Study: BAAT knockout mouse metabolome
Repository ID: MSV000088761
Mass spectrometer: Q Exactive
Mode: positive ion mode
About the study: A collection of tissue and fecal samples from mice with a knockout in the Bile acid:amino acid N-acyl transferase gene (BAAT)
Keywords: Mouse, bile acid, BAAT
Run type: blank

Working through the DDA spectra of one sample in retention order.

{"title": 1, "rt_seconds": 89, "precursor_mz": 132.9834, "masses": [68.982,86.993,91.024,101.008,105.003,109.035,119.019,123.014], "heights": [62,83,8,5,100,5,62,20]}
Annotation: Unknown.

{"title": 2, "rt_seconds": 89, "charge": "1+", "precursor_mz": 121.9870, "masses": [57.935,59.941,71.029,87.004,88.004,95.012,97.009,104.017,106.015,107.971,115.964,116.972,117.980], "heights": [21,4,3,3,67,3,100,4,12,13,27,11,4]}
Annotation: Unassigned.

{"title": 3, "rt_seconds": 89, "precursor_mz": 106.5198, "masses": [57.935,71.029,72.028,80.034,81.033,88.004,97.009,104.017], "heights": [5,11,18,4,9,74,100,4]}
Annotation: No confident match or formula.

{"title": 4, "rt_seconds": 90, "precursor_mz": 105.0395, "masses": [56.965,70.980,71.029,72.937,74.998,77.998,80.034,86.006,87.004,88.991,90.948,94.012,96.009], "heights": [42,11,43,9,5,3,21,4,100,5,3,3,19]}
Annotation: No confident match or formula.

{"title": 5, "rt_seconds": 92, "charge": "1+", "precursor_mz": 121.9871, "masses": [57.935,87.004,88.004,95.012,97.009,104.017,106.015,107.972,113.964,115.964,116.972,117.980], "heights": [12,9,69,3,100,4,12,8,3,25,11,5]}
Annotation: Unknown.
